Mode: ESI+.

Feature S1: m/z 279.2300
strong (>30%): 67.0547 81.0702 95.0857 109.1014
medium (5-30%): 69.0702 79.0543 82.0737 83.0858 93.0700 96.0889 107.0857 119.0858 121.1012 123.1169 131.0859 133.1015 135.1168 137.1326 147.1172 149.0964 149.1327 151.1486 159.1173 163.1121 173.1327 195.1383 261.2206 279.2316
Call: Composition C18H31O2+; not identified further. Likely class: Fatty Acyls. May be an in-source fragment. Estimated probability 1.00. Retention time: 362 s.
Assigned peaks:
- 67.0547 C5H7+
- 69.0702 C5H9+
- 79.0543 C6H7+
- 81.0702 C6H9+
- 83.0858 C6H11+
- 93.0700 C7H9+
- 95.0857 C7H11+
- 107.0857 C8H11+
- 109.1014 C8H13+
- 119.0858 C9H11+
- 121.1012 C9H13+
- 123.1169 C9H15+
- 131.0859 C10H11+
- 133.1015 C10H13+
- 135.1168 C10H15+
- 137.1326 C10H17+
- 147.1172 C11H15+
- 149.0964 C10H13O+
- 149.1327 C11H17+
- 151.1486 C11H19+
- 163.1121 C11H15O+
- 195.1383 C12H19O2+ (C6H12 lost)
- 261.2206 C18H29O+ (H2O lost)
- 279.2316 C18H31O2+ precursor

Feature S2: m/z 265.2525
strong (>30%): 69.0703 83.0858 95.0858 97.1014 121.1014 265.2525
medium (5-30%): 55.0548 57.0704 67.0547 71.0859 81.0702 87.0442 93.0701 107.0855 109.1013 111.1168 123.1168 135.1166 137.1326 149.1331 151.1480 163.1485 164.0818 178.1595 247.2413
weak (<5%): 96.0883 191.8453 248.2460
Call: Composition C18H33O+; not identified further. Likely class: Fatty Acyls. May be an in-source fragment. Estimated probability 1.00. Retention time: 397 s.
Assigned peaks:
- 55.0548 C4H7+
- 57.0704 C4H9+
- 67.0547 C5H7+
- 69.0703 C5H9+
- 71.0859 C5H11+
- 81.0702 C6H9+
- 83.0858 C6H11+
- 93.0701 C7H9+
- 95.0858 C7H11+
- 97.1014 C7H13+
- 107.0855 C8H11+
- 109.1013 C8H13+
- 111.1168 C8H15+
- 121.1014 C9H13+
- 123.1168 C9H15+
- 135.1166 C10H15+
- 137.1326 C10H17+
- 149.1331 C11H17+
- 151.1480 C11H19+
- 163.1485 C12H19+
- 247.2413 C18H31+ (H2O lost)
- 265.2525 C18H33O+ precursor

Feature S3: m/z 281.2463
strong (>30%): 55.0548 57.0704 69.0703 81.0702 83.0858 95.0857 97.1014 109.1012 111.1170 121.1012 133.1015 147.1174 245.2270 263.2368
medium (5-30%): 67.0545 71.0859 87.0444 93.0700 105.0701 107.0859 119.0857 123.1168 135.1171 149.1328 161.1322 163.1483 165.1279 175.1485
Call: Composition C18H33O2+; not identified further. Likely class: Fatty Acyls. Estimated probability 1.00. Retention time: 373 s.
Assigned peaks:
- 55.0548 C4H7+
- 57.0704 C4H9+
- 67.0545 C5H7+
- 69.0703 C5H9+
- 71.0859 C5H11+
- 81.0702 C6H9+
- 83.0858 C6H11+
- 87.0444 C4H7O2+
- 93.0700 C7H9+
- 95.0857 C7H11+
- 97.1014 C7H13+
- 105.0701 C8H9+
- 107.0859 C8H11+
- 109.1012 C8H13+
- 111.1170 C8H15+
- 119.0857 C9H11+
- 121.1012 C9H13+
- 123.1168 C9H15+
- 133.1015 C10H13+
- 135.1171 C10H15+
- 147.1174 C11H15+
- 149.1328 C11H17+
- 163.1483 C12H19+
- 165.1279 C11H17O+
- 245.2270 C18H29+ (2 H2O lost)
- 263.2368 C18H31O+ (H2O lost)

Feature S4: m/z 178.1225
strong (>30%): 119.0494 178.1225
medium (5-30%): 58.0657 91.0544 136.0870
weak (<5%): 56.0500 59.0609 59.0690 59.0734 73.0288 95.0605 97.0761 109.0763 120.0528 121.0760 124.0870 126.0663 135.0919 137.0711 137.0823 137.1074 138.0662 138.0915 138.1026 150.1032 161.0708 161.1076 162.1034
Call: Composition C11H16NO+; not identified further. Estimated probability 1.00. Retention time: 409 s.
Assigned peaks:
- 58.0657 C3H8N+
- 91.0544 C7H7+ (C4H9NO lost)
- 119.0494 C8H7O+ (C3H9N lost)
- 178.1225 C11H16NO+ precursor
Candidates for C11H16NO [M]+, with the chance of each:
- (2-formylphenyl)methyl-trimethylazanium, C[N+](C)(C)Cc1ccccc1C=O 8%
- (3-formylphenyl)methyl-trimethylazanium, C[N+](C)(C)Cc1cccc(C=O)c1 5%
- other 87%

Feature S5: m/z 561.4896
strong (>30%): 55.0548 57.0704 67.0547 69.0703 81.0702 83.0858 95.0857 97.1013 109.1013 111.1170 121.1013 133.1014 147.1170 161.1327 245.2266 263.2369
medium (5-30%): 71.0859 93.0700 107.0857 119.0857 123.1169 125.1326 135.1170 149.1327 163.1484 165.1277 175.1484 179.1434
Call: Composition C36H65O4+; not identified further. Estimated probability 1.00. Retention time: 404 s.
Assigned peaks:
- 55.0548 C4H7+
- 57.0704 C4H9+
- 67.0547 C5H7+
- 69.0703 C5H9+
- 71.0859 C5H11+
- 81.0702 C6H9+
- 83.0858 C6H11+
- 93.0700 C7H9+
- 95.0857 C7H11+
- 97.1013 C7H13+
- 107.0857 C8H11+
- 109.1013 C8H13+
- 111.1170 C8H15+
- 119.0857 C9H11+
- 121.1013 C9H13+
- 123.1169 C9H15+
- 125.1326 C9H17+
- 133.1014 C10H13+
- 135.1170 C10H15+
- 147.1170 C11H15+
- 149.1327 C11H17+
- 161.1327 C12H17+
- 163.1484 C12H19+
- 165.1277 C11H17O+
- 175.1484 C13H19+
- 179.1434 C12H19O+
- 245.2266 C18H29+
- 263.2369 C18H31O+

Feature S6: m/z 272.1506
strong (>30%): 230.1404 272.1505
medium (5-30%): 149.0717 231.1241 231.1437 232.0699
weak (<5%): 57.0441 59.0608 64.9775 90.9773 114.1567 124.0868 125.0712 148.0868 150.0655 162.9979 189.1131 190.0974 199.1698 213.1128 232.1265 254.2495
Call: Composition C14H18N5O+; not identified further. This ion alone may not settle the call. Estimated probability 0.93. Retention time: 411 s.
Assigned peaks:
- 124.0868 C6H10N3+
- 148.0868 C8H10N3+
- 149.0717 C8H9N2O+
- 230.1404 C12H16N5+ (C2H2O lost)
- 231.1241 C12H15N4O+ (C2H3N lost)
- 272.1505 C14H18N5O+ precursor

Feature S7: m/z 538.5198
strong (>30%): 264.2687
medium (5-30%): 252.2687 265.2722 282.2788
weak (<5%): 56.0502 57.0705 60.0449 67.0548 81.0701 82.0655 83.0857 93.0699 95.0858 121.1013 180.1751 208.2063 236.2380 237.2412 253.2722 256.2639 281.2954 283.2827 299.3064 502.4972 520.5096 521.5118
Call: [M+H]+ of Cer 18:1;O2/16:0, C34H67NO3 (rule-based lipid annotation). Retention time: 426 s.
Assigned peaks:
- 252.2687 C17H34N+
- 264.2687 C18H34N+
- 282.2788 C18H36NO+
- 520.5096 C34H66NO2+ (H2O lost)

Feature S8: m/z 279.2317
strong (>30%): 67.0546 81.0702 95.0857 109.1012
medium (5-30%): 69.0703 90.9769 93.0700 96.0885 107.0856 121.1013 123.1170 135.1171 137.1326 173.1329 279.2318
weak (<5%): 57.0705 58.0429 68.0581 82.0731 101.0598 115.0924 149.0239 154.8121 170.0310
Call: Composition C18H31O2+; not identified further. Likely class: Fatty Acyls. Estimated probability 1.00. Retention time: 421 s.
Assigned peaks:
- 57.0705 C4H9+
- 67.0546 C5H7+
- 69.0703 C5H9+
- 81.0702 C6H9+
- 93.0700 C7H9+
- 95.0857 C7H11+
- 101.0598 C5H9O2+
- 107.0856 C8H11+
- 109.1012 C8H13+
- 121.1013 C9H13+
- 123.1170 C9H15+
- 135.1171 C10H15+
- 137.1326 C10H17+
- 279.2318 C18H31O2+ precursor

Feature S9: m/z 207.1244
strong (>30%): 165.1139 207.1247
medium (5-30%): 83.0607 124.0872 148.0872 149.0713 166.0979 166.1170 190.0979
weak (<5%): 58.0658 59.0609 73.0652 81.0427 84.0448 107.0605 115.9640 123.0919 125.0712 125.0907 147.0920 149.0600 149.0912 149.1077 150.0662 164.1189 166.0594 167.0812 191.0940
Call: C10H15N4O+; most likely C10H14N4O as [M+H]+. No structure assigned. Estimated probability 0.79. Retention time: 437 s.
Assigned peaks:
- 83.0607 C4H7N2+
- 124.0872 C6H10N3+ (C4H5NO lost)
- 148.0872 C8H10N3+ (C2H5NO lost)
- 149.0713 C8H9N2O+ (C2H6N2 lost)
- 165.1139 C8H13N4+ (C2H2O lost)
- 166.0979 C8H12N3O+ (C2H3N lost)
- 190.0979 C10H12N3O+ (NH3 lost)
- 207.1247 C10H15N4O+ precursor

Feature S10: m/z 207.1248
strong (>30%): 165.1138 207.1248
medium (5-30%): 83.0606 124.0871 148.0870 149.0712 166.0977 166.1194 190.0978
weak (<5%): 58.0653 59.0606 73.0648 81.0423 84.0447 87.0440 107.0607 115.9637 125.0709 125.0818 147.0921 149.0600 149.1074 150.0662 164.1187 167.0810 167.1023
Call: C10H15N4O+; most likely C10H14N4O as [M+H]+. No structure assigned. Estimated probability 0.79. Retention time: 426 s.
Assigned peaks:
- 83.0606 C4H7N2+
- 124.0871 C6H10N3+ (C4H5NO lost)
- 148.0870 C8H10N3+ (C2H5NO lost)
- 149.0712 C8H9N2O+ (C2H6N2 lost)
- 165.1138 C8H13N4+ (C2H2O lost)
- 166.0977 C8H12N3O+ (C2H3N lost)
- 190.0978 C10H12N3O+ (NH3 lost)
- 207.1248 C10H15N4O+ precursor

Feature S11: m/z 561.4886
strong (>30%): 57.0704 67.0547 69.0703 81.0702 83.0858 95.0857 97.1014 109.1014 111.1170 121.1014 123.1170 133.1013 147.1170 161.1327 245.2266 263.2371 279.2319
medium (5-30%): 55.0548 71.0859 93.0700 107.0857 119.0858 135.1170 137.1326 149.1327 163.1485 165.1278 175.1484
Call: Composition C36H65O4+; not identified further. Estimated probability 1.00. Retention time: 361 s.
Assigned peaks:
- 55.0548 C4H7+
- 57.0704 C4H9+
- 67.0547 C5H7+
- 69.0703 C5H9+
- 71.0859 C5H11+
- 81.0702 C6H9+
- 83.0858 C6H11+
- 93.0700 C7H9+
- 95.0857 C7H11+
- 97.1014 C7H13+
- 107.0857 C8H11+
- 109.1014 C8H13+
- 111.1170 C8H15+
- 119.0858 C9H11+
- 121.1014 C9H13+
- 123.1170 C9H15+
- 133.1013 C10H13+
- 135.1170 C10H15+
- 137.1326 C10H17+
- 147.1170 C11H15+
- 149.1327 C11H17+
- 161.1327 C12H17+
- 163.1485 C12H19+
- 165.1278 C11H17O+
- 175.1484 C13H19+
- 245.2266 C18H29+
- 263.2371 C18H31O+
- 279.2319 C18H31O2+

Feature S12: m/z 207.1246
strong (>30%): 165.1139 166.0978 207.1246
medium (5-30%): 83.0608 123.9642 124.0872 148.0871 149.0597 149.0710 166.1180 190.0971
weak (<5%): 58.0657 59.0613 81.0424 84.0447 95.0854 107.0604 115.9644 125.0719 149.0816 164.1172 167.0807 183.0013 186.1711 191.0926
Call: Composition C10H15N4O+; not identified further. Estimated probability 1.00. Retention time: 403 s.
Assigned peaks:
- 83.0608 C4H7N2+
- 124.0872 C6H10N3+ (C4H5NO lost)
- 148.0871 C8H10N3+ (C2H5NO lost)
- 149.0710 C8H9N2O+ (C2H6N2 lost)
- 165.1139 C8H13N4+ (C2H2O lost)
- 166.0978 C8H12N3O+ (C2H3N lost)
- 190.0971 C10H12N3O+ (NH3 lost)
- 207.1246 C10H15N4O+ precursor

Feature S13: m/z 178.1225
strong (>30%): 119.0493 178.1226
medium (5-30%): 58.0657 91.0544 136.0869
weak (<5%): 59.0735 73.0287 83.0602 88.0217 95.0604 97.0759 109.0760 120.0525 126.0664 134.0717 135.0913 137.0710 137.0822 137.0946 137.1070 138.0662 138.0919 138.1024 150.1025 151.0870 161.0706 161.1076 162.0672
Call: Composition C11H16NO+; not identified further. Estimated probability 1.00. Retention time: 381 s.
Assigned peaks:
- 58.0657 C3H8N+
- 91.0544 C7H7+ (C4H9NO lost)
- 119.0493 C8H7O+ (C3H9N lost)
- 178.1226 C11H16NO+ precursor
Candidates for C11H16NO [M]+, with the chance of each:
- (2-formylphenyl)methyl-trimethylazanium, C[N+](C)(C)Cc1ccccc1C=O 8%
- (3-formylphenyl)methyl-trimethylazanium, C[N+](C)(C)Cc1cccc(C=O)c1 5%
- other 87%

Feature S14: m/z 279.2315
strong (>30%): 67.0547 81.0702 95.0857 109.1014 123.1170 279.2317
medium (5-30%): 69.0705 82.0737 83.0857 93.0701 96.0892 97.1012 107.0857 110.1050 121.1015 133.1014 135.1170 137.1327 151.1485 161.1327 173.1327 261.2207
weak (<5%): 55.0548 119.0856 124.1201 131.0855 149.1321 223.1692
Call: Composition C18H31O2+; not identified further. Likely class: Fatty Acyls. Estimated probability 1.00. Retention time: 407 s.
Assigned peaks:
- 55.0548 C4H7+
- 67.0547 C5H7+
- 69.0705 C5H9+
- 81.0702 C6H9+
- 83.0857 C6H11+
- 93.0701 C7H9+
- 95.0857 C7H11+
- 97.1012 C7H13+
- 107.0857 C8H11+
- 109.1014 C8H13+
- 119.0856 C9H11+
- 121.1015 C9H13+
- 123.1170 C9H15+
- 131.0855 C10H11+
- 133.1014 C10H13+
- 135.1170 C10H15+
- 137.1327 C10H17+
- 149.1321 C11H17+
- 151.1485 C11H19+
- 161.1327 C12H17+
- 223.1692 C14H23O2+ (C4H8 lost)
- 261.2207 C18H29O+ (H2O lost)
- 279.2317 C18H31O2+ precursor

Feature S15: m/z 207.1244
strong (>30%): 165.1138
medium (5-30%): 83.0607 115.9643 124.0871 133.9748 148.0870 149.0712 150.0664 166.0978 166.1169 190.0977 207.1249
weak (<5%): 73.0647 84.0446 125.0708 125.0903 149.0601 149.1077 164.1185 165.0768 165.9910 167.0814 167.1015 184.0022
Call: Composition C10H15N4O+; not identified further. Estimated probability 0.95. Retention time: 380 s.
Assigned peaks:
- 83.0607 C4H7N2+
- 124.0871 C6H10N3+ (C4H5NO lost)
- 125.0708 C6H9N2O+ (C4H6N2 lost)
- 148.0870 C8H10N3+ (C2H5NO lost)
- 149.0712 C8H9N2O+ (C2H6N2 lost)
- 150.0664 C7H8N3O+ (C3H7N lost)
- 165.1138 C8H13N4+ (C2H2O lost)
- 166.0978 C8H12N3O+ (C2H3N lost)
- 190.0977 C10H12N3O+ (NH3 lost)
- 207.1249 C10H15N4O+ precursor

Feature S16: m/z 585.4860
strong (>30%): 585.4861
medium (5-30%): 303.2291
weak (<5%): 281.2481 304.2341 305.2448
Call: Composition C36H66NaO4+; not identified further. Estimated probability 0.98. Retention time: 439 s.
Assigned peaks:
- 281.2481 C18H33O2+
- 303.2291 C18H32NaO2+
- 305.2448 C18H34NaO2+
- 585.4861 C36H66NaO4+ precursor

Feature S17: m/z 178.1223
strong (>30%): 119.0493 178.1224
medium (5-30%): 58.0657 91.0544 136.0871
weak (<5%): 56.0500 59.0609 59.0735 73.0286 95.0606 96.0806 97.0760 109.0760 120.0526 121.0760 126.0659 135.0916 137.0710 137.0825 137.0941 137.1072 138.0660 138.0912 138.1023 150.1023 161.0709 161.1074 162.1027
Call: Composition C11H16NO+; not identified further. Estimated probability 1.00. Retention time: 420 s.
Assigned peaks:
- 58.0657 C3H8N+
- 91.0544 C7H7+ (C4H9NO lost)
- 119.0493 C8H7O+ (C3H9N lost)
- 178.1224 C11H16NO+ precursor
Candidates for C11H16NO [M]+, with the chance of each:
- (2-formylphenyl)methyl-trimethylazanium, C[N+](C)(C)Cc1ccccc1C=O 8%
- (3-formylphenyl)methyl-trimethylazanium, C[N+](C)(C)Cc1cccc(C=O)c1 5%
- other 87%

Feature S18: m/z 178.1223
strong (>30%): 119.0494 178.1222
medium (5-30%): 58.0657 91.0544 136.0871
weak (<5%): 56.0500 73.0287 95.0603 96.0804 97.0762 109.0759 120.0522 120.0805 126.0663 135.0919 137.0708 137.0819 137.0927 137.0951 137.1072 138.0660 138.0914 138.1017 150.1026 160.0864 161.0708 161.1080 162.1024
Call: Composition C11H16NO+; not identified further. Estimated probability 1.00. Retention time: 431 s.
Assigned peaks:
- 58.0657 C3H8N+
- 91.0544 C7H7+ (C4H9NO lost)
- 119.0494 C8H7O+ (C3H9N lost)
- 138.0914 C8H12NO+ (C3H4 lost)
- 178.1222 C11H16NO+ precursor
Candidates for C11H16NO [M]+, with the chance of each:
- (2-formylphenyl)methyl-trimethylazanium, C[N+](C)(C)Cc1ccccc1C=O 8%
- (3-formylphenyl)methyl-trimethylazanium, C[N+](C)(C)Cc1cccc(C=O)c1 5%
- other 87%

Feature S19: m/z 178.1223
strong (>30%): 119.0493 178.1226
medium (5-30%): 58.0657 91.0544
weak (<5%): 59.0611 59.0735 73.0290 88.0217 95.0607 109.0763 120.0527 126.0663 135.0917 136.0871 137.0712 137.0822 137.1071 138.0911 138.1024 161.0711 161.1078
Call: Composition C11H16NO+; not identified further. Estimated probability 1.00. Retention time: 394 s.
Assigned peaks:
- 58.0657 C3H8N+
- 91.0544 C7H7+ (C4H9NO lost)
- 119.0493 C8H7O+ (C3H9N lost)
- 178.1226 C11H16NO+ precursor
Candidates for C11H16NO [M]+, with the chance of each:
- (2-formylphenyl)methyl-trimethylazanium, C[N+](C)(C)Cc1ccccc1C=O 8%
- (3-formylphenyl)methyl-trimethylazanium, C[N+](C)(C)Cc1cccc(C=O)c1 5%
- other 87%

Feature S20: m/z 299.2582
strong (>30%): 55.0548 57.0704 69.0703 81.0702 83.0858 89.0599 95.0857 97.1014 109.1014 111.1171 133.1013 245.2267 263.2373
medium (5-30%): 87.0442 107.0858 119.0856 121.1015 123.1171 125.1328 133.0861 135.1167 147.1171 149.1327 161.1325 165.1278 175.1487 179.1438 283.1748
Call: Composition C18H35O3+; not identified further. Estimated probability 1.00. Retention time: 378 s.
Assigned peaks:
- 55.0548 C4H7+
- 57.0704 C4H9+
- 69.0703 C5H9+
- 81.0702 C6H9+
- 83.0858 C6H11+
- 87.0442 C4H7O2+
- 95.0857 C7H11+
- 97.1014 C7H13+
- 107.0858 C8H11+
- 109.1014 C8H13+
- 111.1171 C8H15+
- 119.0856 C9H11+
- 121.1015 C9H13+
- 123.1171 C9H15+
- 125.1328 C9H17+
- 133.1013 C10H13+
- 135.1167 C10H15+
- 147.1171 C11H15+
- 149.1327 C11H17+
- 161.1325 C12H17+
- 245.2267 C18H29+ (3 H2O lost)
- 263.2373 C18H31O+ (2 H2O lost)

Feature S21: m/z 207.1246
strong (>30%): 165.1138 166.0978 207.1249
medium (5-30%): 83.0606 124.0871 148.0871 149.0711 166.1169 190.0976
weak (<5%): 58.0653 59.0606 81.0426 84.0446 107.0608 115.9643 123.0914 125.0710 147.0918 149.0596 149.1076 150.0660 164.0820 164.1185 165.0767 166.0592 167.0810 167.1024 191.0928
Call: Composition C10H15N4O+; not identified further. Estimated probability 1.00. Retention time: 414 s.
Assigned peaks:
- 83.0606 C4H7N2+
- 124.0871 C6H10N3+ (C4H5NO lost)
- 125.0710 C6H9N2O+ (C4H6N2 lost)
- 148.0871 C8H10N3+ (C2H5NO lost)
- 149.0711 C8H9N2O+ (C2H6N2 lost)
- 165.1138 C8H13N4+ (C2H2O lost)
- 166.0978 C8H12N3O+ (C2H3N lost)
- 190.0976 C10H12N3O+ (NH3 lost)
- 207.1249 C10H15N4O+ precursor

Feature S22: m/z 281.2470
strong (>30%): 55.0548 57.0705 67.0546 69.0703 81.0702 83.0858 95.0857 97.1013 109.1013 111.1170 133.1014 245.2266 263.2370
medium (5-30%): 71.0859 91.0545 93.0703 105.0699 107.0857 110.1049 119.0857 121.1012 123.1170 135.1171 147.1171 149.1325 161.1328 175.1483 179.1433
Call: Composition C18H33O2+; not identified further. Likely class: Fatty Acyls. Estimated probability 1.00. Retention time: 406 s.
Assigned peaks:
- 55.0548 C4H7+
- 57.0705 C4H9+
- 67.0546 C5H7+
- 69.0703 C5H9+
- 71.0859 C5H11+
- 81.0702 C6H9+
- 83.0858 C6H11+
- 91.0545 C7H7+
- 93.0703 C7H9+
- 95.0857 C7H11+
- 97.1013 C7H13+
- 105.0699 C8H9+
- 107.0857 C8H11+
- 109.1013 C8H13+
- 111.1170 C8H15+
- 119.0857 C9H11+
- 121.1012 C9H13+
- 123.1170 C9H15+
- 133.1014 C10H13+
- 135.1171 C10H15+
- 147.1171 C11H15+
- 149.1325 C11H17+
- 179.1433 C12H19O+
- 245.2266 C18H29+ (2 H2O lost)
- 263.2370 C18H31O+ (H2O lost)

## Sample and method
Species: Homo sapiens
Mass spectrometer: Q Exactive
Study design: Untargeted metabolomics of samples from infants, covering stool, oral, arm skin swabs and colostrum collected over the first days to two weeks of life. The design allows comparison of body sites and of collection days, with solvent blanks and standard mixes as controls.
Material: feces
Method: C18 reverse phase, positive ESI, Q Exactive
Time: day 7
Extract: ethanol-water (9:1)
